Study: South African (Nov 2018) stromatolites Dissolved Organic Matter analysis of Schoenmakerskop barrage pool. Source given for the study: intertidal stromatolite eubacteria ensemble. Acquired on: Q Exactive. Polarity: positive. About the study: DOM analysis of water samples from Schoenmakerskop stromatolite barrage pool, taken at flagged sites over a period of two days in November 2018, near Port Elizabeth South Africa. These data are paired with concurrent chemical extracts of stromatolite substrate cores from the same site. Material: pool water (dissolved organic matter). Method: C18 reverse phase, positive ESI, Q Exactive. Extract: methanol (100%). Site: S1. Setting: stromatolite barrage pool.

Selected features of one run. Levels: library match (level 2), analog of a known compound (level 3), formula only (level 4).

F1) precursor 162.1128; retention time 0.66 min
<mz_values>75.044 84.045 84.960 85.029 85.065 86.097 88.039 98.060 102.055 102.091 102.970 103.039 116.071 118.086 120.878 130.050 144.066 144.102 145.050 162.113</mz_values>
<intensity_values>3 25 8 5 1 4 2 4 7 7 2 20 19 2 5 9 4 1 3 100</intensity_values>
<annotation>"C3H7O2+ loss of C4H9NO" "C4H6NO+ loss of C3H10O2" "" "C4H5O2+ loss of C3H11NO" "C5H9O+ loss of C2H7NO2" "C5H12N+ loss of C2H4O3" "C3H6NO2+ loss of C4H10O" "C5H8NO+ loss of C2H8O2" "C4H8NO2+ loss of C3H8O" "C5H12NO+ loss of C2H4O2" "" "C4H7O3+ loss of C3H9N" "C5H10NO2+ loss of C2H6O" "C5H12NO2+ loss of C2H4O" "" "" "" "C7H14NO2+ loss of H2O" "" "C7H16NO3+ (precursor)"</annotation>
Call: The ion is C7H16NO3+.

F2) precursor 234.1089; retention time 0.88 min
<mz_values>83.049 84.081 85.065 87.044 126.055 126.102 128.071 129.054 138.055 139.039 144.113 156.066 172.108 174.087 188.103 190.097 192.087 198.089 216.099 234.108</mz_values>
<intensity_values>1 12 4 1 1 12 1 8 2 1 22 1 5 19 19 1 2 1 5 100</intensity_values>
<annotation>"C5H7O+" "C5H10N+" "C5H9O+" "C4H7O2+" "C6H8NO2+" "C6H12N3+" "C6H10NO2+" "C6H9O3+" "C7H8NO2+ loss of CH8N2O3" "C7H7O3+ loss of CH9N3O2" "C6H14N3O+ loss of C2H2O4" "C7H10NO3+ loss of CH6N2O2" "C7H14N3O2+ loss of CH2O3" "C6H12N3O3+ loss of C2H4O2" "C7H14N3O3+ loss of CH2O2" "" "C7H14NO5+ loss of CH2N2" "" "C8H14N3O4+ loss of H2O" "C8H16N3O5+ (precursor)"</annotation>
Call: Ion C8H16N3O5+, likely [M+H]+ of C8H15N3O5; structure open. Class: Carboxylic acids and derivatives.
Possible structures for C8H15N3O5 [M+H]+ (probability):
  N=C(N)NCCCC(O)(CC(=O)O)C(=O)O (in silico), p=16%
  something else, p=84%

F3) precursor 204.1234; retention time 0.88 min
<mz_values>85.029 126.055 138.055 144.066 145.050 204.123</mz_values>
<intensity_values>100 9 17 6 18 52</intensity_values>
<annotation>"C4H5O2+" "C6H8NO2+ loss of C3H10O2" "C7H8NO2+ loss of C2H10O2" "C6H10NO3+ loss of C3H8O" "C6H9O4+ loss of C3H9N" "C9H18NO4+ (precursor)"</annotation>
Call: The ion is C9H18NO4+. Class: Fatty Acyls.

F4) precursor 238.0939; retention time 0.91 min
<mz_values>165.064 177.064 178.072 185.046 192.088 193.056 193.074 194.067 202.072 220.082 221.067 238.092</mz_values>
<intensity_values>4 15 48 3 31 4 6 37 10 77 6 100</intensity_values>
<annotation>"" "C7H7N5O+•" "C7H8N5O+ loss of C2H4O2" "C9H5N4O+ loss of 2 H2O + NH3" "C8H10N5O+ loss of CH2O2" "" "" "C7H8N5O2+ loss of C2H4O" "C9H8N5O+ loss of 2 H2O" "C9H10N5O2+ loss of H2O" "C9H9N4O3+ loss of NH3" "C9H12N5O3+ (precursor)"</annotation>
Call: Level 2: Biopterin | C9H11N5O3 | [M+H]+ | c1(N)nc(=O)c2nc(C(O)C(C)O)cnc2[nH]1. Belongs to Organoheterocyclic compounds > Pteridines and derivatives.

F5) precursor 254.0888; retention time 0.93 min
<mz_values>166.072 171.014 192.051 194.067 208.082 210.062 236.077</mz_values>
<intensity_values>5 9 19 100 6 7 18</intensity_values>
<annotation>"C6H8N5O+ loss of C3H4O3" "" "C7H6N5O2+ loss of C2H6O2" "C7H8N5O2+ loss of C2H4O2" "C8H10N5O2+ loss of CH2O2" "C7H8N5O3+ loss of C2H4O" "C9H10N5O3+ loss of H2O"</annotation>
Call: Ion C9H12N5O4+, likely [M+H]+ of C9H11N5O4; structure open. Class: Pteridines and derivatives.
